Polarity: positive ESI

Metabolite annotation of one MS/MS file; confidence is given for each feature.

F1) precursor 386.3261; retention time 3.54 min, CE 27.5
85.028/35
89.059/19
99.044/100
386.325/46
Ion formula C22H44NO4+; adduct and structure open.
Peaks:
386.325 C22H44NO4+ precursor
99.044 C5H7O2+
85.028 C4H5O2+

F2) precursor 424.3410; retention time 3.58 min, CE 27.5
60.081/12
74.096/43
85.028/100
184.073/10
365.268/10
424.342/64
Level 3: CAR 18:2 | C25H45NO4 | [M+H]+. The chain is known only by its carbons and double bonds.
Peaks:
424.342 C25H46NO4+ precursor
365.268 C22H37O4+
85.028 C4H5O2+
74.096 C4H12N+
60.081 C3H10N+

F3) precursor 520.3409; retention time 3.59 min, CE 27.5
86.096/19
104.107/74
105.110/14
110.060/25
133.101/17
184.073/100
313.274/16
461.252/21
[M+H]+ of LPC 18:2, C26H50NO7P (rule-based lipid annotation). The chain is known only by its carbons and double bonds.
Peaks:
313.274 C19H37O3+
133.101 C10H13+
110.060 C6H8NO+
104.107 C5H14NO+
86.096 C5H12N+

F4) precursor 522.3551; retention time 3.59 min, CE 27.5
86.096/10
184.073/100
Ion formula C26H53NO7P+; adduct and structure open.
Peaks:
86.096 C5H12N+

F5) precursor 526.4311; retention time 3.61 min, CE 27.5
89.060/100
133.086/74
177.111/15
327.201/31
Likely formula C27H56O8 ([M+NH4]+, ion C27H60NO8+).
Structure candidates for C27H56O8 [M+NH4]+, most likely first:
CCCCCCCCCCCCCOCCOCCOCCOCCOCCOCCOCCO (19%)
CCCCCCCCCCCC(C)OCCOCCOCCOCCOCCOCCOCCO (in silico) (10%)
not listed (71%)
Peaks:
327.201 C14H31O8+

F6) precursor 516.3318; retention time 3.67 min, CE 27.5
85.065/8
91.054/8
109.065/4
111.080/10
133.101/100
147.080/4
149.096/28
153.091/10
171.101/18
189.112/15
Tentative composition C30H46NO6+.
Peaks:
189.112 C9H17O4+
171.101 C9H15O3+
153.091 C9H13O2+
149.096 C10H13O+
147.080 C10H11O+
133.101 C10H13+
111.080 C7H11O+
109.065 C7H9O+
91.054 C7H7+
85.065 C5H9O+

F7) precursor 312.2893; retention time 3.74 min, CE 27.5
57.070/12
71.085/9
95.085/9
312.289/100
Ion formula C19H38NO2+; adduct and structure open.
Peaks:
312.289 C19H38NO2+ precursor
95.085 C7H11+
71.085 C5H11+
57.070 C4H9+

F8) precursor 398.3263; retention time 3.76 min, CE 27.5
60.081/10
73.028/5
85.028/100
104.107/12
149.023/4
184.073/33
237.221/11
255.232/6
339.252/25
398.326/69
acylcarnitine; CAR 16:1; C23H43NO4; [M+H]+.
Peaks:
398.326 C23H44NO4+ precursor
339.252 C20H35O4+
255.232 C16H31O2+
237.221 C16H29O+
104.107 C5H14NO+
85.028 C4H5O2+
73.028 C3H5O2+
60.081 C3H10N+

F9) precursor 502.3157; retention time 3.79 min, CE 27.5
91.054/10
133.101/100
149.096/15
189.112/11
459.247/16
Ion formula C29H44NO6+; adduct and structure open.
Peaks:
189.112 C9H17O4+
149.096 C10H13O+
133.101 C10H13+
91.054 C7H7+

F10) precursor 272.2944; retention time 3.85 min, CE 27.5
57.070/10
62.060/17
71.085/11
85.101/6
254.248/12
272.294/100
Likely formula C17H37NO ([M+H]+, ion C17H38NO+).
Structure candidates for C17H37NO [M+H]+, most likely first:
CCCCCCCCCCCCCC(C)NCCO (in silico) (12%)
2-pentadecoxyethanamine, CCCCCCCCCCCCCCCOCCN (10%)
not listed (78%)
Peaks:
272.294 C17H38NO+ precursor
85.101 C6H13+
71.085 C5H11+
62.060 C2H8NO+
57.070 C4H9+

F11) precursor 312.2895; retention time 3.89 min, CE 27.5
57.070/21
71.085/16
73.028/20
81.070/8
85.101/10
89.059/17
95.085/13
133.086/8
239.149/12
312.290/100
Ion formula C19H38NO2+; adduct and structure open.
Peaks:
312.290 C19H38NO2+ precursor
95.085 C7H11+
85.101 C6H13+
81.070 C6H9+
73.028 C3H5O2+
71.085 C5H11+
57.070 C4H9+

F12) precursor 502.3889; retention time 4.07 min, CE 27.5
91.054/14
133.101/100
Level 4: C31H52NO4+.
Peaks:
133.101 C10H13+
91.054 C7H7+

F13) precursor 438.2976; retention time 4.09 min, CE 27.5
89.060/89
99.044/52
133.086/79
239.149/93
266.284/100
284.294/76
Tentative: LPE O-16:1 (C21H44NO6P, [M+H]+).
Peaks:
284.294 C18H38NO+
266.284 C18H36N+

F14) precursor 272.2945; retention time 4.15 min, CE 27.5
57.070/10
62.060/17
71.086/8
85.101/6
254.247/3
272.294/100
Ion formula C17H38NO+; adduct and structure open.
Peaks:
272.294 C17H38NO+ precursor
85.101 C6H13+
71.086 C5H11+
62.060 C2H8NO+
57.070 C4H9+

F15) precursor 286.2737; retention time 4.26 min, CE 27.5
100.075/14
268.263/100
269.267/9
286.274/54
Likely formula C17H35NO2 ([M+H]+, ion C17H36NO2+).
Peaks:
286.274 C17H36NO2+ precursor
268.263 C17H34NO+
100.075 C5H10NO+

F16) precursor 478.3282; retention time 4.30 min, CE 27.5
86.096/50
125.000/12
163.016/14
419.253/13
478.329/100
Ion formula C24H49NO6P+; adduct and structure open.
Peaks:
478.329 C24H49NO6P+ precursor
163.016 C5H8O4P+
125.000 C2H6O4P+
86.096 C5H12N+

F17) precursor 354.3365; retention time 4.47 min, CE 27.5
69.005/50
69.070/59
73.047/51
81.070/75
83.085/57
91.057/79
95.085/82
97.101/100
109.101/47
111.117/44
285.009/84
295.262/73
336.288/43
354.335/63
Ion formula C22H44NO2+; adduct and structure open.
Peaks:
354.335 C22H44NO2+ precursor
295.262 C19H35O2+
111.117 C8H15+
109.101 C8H13+
97.101 C7H13+
95.085 C7H11+
83.085 C6H11+
81.070 C6H9+
69.070 C5H9+

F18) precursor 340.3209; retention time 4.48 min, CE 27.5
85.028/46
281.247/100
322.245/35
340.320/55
Ion formula C21H42NO2+; adduct and structure open.
Peaks:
340.320 C21H42NO2+ precursor
281.247 C18H33O2+
85.028 C4H5O2+
